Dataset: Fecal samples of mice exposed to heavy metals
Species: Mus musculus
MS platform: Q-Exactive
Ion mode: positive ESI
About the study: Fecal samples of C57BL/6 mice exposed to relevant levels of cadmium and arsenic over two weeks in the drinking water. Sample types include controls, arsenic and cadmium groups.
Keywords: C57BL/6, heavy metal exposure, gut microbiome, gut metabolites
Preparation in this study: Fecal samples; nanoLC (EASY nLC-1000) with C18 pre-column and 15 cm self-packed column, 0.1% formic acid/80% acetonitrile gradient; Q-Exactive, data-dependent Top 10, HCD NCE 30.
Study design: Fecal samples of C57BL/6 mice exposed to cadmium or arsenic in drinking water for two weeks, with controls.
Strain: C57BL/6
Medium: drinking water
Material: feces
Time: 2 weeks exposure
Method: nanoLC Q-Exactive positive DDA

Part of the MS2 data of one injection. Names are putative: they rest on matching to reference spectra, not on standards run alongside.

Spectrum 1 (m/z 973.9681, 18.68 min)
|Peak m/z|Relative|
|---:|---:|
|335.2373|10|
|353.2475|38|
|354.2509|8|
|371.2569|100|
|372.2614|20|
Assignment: No annotation.

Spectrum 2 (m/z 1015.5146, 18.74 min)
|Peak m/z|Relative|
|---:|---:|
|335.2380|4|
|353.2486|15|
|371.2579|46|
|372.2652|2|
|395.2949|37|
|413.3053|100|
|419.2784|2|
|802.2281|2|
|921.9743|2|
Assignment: Unknown.

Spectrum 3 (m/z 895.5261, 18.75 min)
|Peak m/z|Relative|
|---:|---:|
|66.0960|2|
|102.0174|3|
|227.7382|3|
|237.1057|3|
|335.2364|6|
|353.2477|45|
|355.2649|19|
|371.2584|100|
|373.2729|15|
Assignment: No confident match or formula.

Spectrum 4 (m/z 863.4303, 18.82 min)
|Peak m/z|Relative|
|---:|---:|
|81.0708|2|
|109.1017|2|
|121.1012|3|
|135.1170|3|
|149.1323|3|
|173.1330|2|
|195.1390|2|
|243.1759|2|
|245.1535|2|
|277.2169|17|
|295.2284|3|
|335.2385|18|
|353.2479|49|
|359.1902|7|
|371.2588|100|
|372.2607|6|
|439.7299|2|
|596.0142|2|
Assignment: Unknown.

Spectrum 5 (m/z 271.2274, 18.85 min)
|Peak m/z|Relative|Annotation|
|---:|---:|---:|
|57.0707|15|C4H9+|
|69.0709|8|C5H9+|
|71.0498|10|C4H7O+|
|71.0863|7|C5H11+|
|81.0706|29|C6H9+ loss of C10H22O3|
|83.0865|16|C6H11+ loss of C10H20O3|
|95.0863|42|C7H11+ loss of C9H20O3|
|97.1021|10|C7H13+ loss of C9H18O3|
|109.1022|12|C8H13+ loss of C8H18O3|
|123.1169|9|C9H15+ loss of C7H16O3|
|181.8841|7||
|225.2219|100|C15H29O+ loss of CH2O2|
Assignment: Composition C16H31O3+; not identified further. Class: Fatty Acyls.

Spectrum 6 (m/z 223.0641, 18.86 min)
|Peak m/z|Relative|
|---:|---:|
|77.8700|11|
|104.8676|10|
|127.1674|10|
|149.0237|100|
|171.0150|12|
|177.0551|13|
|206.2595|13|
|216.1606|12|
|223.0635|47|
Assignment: Unassigned.

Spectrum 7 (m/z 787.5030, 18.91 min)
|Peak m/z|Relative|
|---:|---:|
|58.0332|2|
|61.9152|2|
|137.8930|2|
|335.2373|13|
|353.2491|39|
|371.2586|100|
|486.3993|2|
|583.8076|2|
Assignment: No confident match or formula.

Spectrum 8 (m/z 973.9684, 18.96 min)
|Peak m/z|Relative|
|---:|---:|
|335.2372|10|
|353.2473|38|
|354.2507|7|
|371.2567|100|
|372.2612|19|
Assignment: No annotation.

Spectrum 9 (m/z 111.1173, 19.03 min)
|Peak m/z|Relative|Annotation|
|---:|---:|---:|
|54.0141|3||
|55.0552|25|C4H7+ loss of C4H8|
|67.0551|5|C5H7+ loss of C3H8|
|69.0708|100|C5H9+ loss of C3H6|
|83.0861|6|C6H11+ loss of C2H4|
|91.0546|4||
|93.0705|5||
Assignment: Composition C8H15+; not identified further.

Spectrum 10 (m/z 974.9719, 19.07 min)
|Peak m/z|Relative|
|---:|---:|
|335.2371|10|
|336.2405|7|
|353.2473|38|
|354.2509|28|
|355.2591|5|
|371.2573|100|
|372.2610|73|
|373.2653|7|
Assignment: Not annotated.

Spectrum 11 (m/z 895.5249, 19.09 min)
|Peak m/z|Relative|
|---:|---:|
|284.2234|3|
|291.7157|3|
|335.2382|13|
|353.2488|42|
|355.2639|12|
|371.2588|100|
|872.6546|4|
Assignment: Not annotated.

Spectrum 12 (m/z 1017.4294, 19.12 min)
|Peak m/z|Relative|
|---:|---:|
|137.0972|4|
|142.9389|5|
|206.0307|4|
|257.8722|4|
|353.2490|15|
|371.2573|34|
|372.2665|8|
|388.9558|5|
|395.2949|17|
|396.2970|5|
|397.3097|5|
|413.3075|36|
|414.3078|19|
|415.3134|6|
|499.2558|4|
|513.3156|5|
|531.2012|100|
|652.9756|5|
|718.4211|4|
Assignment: Not annotated.

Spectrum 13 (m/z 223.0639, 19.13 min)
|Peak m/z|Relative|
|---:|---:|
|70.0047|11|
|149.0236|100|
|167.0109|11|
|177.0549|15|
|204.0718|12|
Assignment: No confident match or formula.

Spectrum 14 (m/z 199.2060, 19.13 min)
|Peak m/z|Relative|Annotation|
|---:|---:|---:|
|55.0552|4||
|57.0711|2||
|69.0708|90|C5H9+ loss of C8H18O|
|71.0502|2||
|83.0865|11|C6H11+ loss of C7H16O|
|97.1021|3||
|111.1173|100|C8H15+ loss of C5H12O|
|123.0811|3||
|161.1983|2||
|163.1490|3||
Assignment: C13H27O+; most likely C13H26O as [M+H]+. No structure assigned.

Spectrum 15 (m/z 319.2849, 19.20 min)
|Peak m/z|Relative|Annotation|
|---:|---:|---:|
|57.0709|37|C4H9+|
|71.0864|14|C5H11+|
|85.1021|11|C6H13+|
|89.0604|100||
|100.0687|6||
|133.0864|8||
|151.0965|8|C6H15O4+ loss of C12H24|
|165.0929|6||
|194.0820|7||
|242.0733|6||
Assignment: [M+H]+ of Triethylene Glycol Monododecyl Ether (C18H38O4); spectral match. CCCCCCCCCCCCOCCOCCOCCO Chain isomers are possible.

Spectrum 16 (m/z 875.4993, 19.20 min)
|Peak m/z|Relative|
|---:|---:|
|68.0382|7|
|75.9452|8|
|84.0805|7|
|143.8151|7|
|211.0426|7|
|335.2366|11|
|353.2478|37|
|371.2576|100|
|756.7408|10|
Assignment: Unknown.

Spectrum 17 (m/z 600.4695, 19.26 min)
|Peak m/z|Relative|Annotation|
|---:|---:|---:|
|57.0707|15|C4H9+|
|71.0863|25|C5H11+|
|73.0656|4|C4H9O+|
|85.1019|13|C6H13+|
|89.0603|100|C4H9O2+|
|91.9106|3||
|126.8447|3||
|133.0864|31|C6H13O3+|
|177.1120|4|C8H17O4+|
Assignment: [M+NH4]+, C30H62O10, CCCCCCCCCCCCOCCOCCOCCOCCOCCOCCOCCOCCOCCO, Polidocanol [level 2] Branching and double-bond position are not determined by this spectrum. Belongs to Organic oxygen compounds > Organooxygen compounds.

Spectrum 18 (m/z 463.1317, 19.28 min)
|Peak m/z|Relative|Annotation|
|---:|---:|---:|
|73.0476|17||
|84.0856|2||
|91.0582|17|C4H11S+|
|95.0861|2||
|128.8618|2||
|149.0450|9||
|167.0564|20||
|190.2413|2||
|223.0643|77||
|225.0433|53||
|226.0449|3||
|227.0235|17||
|227.0421|2||
|279.1024|2||
|281.0512|12|C16H11NO2S+•|
|285.0102|18||
|299.0626|100||
|300.0616|3||
|353.2487|5||
|355.0712|10||
|359.0280|4||
|388.9953|2||
Assignment: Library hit: CC1CN(c2ccc(OC(F)(F)F)cc2)CC(C)N1S(=O)(=O)c1cccc2c1CC(C(=O)O)C2; C23H25F3N2O5S; [M+H-2H2O]+.

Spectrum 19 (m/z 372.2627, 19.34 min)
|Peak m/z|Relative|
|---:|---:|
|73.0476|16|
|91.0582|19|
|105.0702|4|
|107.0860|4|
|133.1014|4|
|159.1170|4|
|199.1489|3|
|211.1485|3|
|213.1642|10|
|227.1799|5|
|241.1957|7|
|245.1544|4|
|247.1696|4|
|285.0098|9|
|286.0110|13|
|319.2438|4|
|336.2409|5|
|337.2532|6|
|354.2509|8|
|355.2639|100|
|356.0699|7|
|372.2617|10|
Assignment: Unassigned.

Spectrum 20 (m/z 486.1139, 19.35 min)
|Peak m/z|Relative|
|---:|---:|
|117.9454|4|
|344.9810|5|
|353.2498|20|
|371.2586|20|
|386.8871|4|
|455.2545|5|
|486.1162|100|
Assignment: Unassigned.

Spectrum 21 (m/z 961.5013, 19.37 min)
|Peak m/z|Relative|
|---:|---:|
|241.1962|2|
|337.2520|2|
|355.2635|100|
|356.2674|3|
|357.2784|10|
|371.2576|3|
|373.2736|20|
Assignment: Unknown.

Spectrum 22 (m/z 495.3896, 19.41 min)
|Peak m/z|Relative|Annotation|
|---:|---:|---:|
|54.9111|5||
|57.0707|25|C4H9+|
|71.0863|22|C5H11+|
|73.0658|6|C4H9O+|
|85.1020|14|C6H13+|
|89.0604|100|C4H9O2+|
|133.0864|33|C6H13O3+|
|175.0165|5||
|460.7320|6||
Assignment: C26H55O8+; most likely C26H54O8 as [M+H]+. No structure assigned. Class: Organooxygen compounds.
Possible structures for C26H54O8 [M+H]+ (probability): Dodecylheptaglycol, CCCCCCCCCCCCOCCOCCOCCOCCOCCOCCOCCO, p=0.50; none of these, p=0.50

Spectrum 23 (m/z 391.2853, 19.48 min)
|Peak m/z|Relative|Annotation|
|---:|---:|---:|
|81.0706|7||
|95.0862|6|C7H11+|
|105.0703|8|C8H9+|
|107.0861|9|C8H11+|
|119.0859|6|C9H11+|
|133.1014|5|C10H13+|
|135.1169|6|C10H15+|
|145.1014|9|C11H13+|
|147.1172|6|C11H15+|
|149.0239|7||
|159.1171|10|C12H15+|
|199.1487|9|C15H19+ loss of C9H20O4|
|213.1641|15|C16H21+ loss of C8H18O4|
|215.1800|6|C16H23+ loss of C8H16O4|
|227.1796|8|C17H23+ loss of C7H16O4|
|241.1958|7|C18H25+ loss of C6H14O4|
|245.1542|7|C16H21O2+ loss of C8H18O2|
|309.2574|6|C23H33+ loss of CH6O4|
|319.2424|7|C24H31+ loss of H8O4|
|337.2533|12|C24H33O+ loss of 3 H2O|
|355.2636|100|C24H35O2+ loss of 2 H2O|
|373.2742|5||
Assignment: [M+H-H2O]+ of cholic acid (C24H40O5); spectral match. CC(CCC(=O)O)C1CCC2C3C(O)CC4CC(O)CCC4(C)C3CC(O)C12C The isomer CC(CCC(=O)O)C1CCC2(O)C3C(O)CC4CC(O)CCC4(C)C3CCC12C fits about as well. Compound class: Lipids and lipid-like molecules > Steroids and steroid derivatives.

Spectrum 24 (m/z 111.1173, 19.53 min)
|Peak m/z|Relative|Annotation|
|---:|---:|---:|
|55.0551|25|C4H7+ loss of C4H8|
|69.0708|100|C5H9+ loss of C3H6|
|74.0318|5||
|83.0865|5|C6H11+ loss of C2H4|
|90.9365|6||
Assignment: Composition C8H15+; not identified further.

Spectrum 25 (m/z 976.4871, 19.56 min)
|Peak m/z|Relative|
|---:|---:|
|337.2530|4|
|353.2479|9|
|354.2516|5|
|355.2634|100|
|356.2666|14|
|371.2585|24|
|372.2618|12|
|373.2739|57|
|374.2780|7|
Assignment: No confident match or formula.

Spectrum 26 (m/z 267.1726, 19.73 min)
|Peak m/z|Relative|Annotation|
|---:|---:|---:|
|57.0709|5|C4H9+|
|67.0552|4|C5H7+|
|69.0708|14|C5H9+ loss of C7H19O4P|
|71.0502|2||
|71.0864|3||
|81.0706|26|C6H9+ loss of C6H19O4P|
|83.0862|26|C6H11+ loss of C6H17O4P|
|95.0862|46|C7H11+ loss of C5H17O4P|
|97.1021|23|C7H13+ loss of C5H15O4P|
|98.9849|100|H4O4P+ loss of C12H24|
|109.1017|34|C8H13+ loss of C4H15O4P|
|111.1175|5|C8H15+ loss of C4H13O4P|
|119.8579|2||
|123.1175|6|C9H15+ loss of C3H13O4P|
|127.0986|2||
|130.0598|3||
|137.1324|3||
|151.1490|2||
|220.0545|2||
Assignment: C12H28O4P+; most likely C12H27O4P as [M+H]+. No structure assigned. Class: Organic phosphoric acids and derivatives.
Possible structures for C12H27O4P [M+H]+ (probability): Dodecyl dihydrogen phosphate, CCCCCCCCCCCCOP(=O)(O)O, p=0.20; none of these, p=0.80

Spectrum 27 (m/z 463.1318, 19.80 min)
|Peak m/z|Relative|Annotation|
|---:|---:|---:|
|73.0477|14||
|91.0581|19|C4H11S+|
|149.0456|6||
|167.0558|15||
|223.0640|64||
|225.0433|50||
|227.0228|8||
|281.0508|13||
|283.0317|5||
|285.0103|22||
|299.0625|100||
|300.0650|6||
|355.0700|11|C19H10F3N2O2+ loss of C4H12OS|
|359.0291|4||
Assignment: C23H25F3N2O5S, [M+H-2H2O]+, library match (level 2). SMILES CC1CN(c2ccc(OC(F)(F)F)cc2)CC(C)N1S(=O)(=O)c1cccc2c1CC(C(=O)O)C2

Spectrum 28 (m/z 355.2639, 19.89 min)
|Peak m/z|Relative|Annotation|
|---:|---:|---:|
|81.0705|10|C6H9+|
|95.0862|8|C7H11+|
|105.0702|9|C8H9+|
|107.0860|12|C8H11+|
|119.0859|11|C9H11+|
|121.1016|7|C9H13+|
|131.0874|7||
|133.1016|9|C10H13+|
|145.1013|13|C11H13+|
|147.1171|10|C11H15+|
|159.1173|15|C12H15+ loss of C12H20O2|
|173.1325|7|C13H17+ loss of C11H18O2|
|185.1329|8|C14H17+ loss of C10H18O2|
|199.1485|11|C15H19+ loss of C9H16O2|
|201.1649|6|C15H21+ loss of C9H14O2|
|213.1647|22|C16H21+ loss of C8H14O2|
|227.1789|9||
|241.1958|8|C18H25+ loss of C6H10O2|
|245.1534|6|C16H21O2+ loss of C8H14|
|319.2420|6|C24H31+ loss of 2 H2O|
|337.2537|6|C24H33O+ loss of H2O|
|355.2635|100|C24H35O2+ precursor|
Assignment: Composition C24H35O2+; not identified further. Class: Steroids and steroid derivatives.
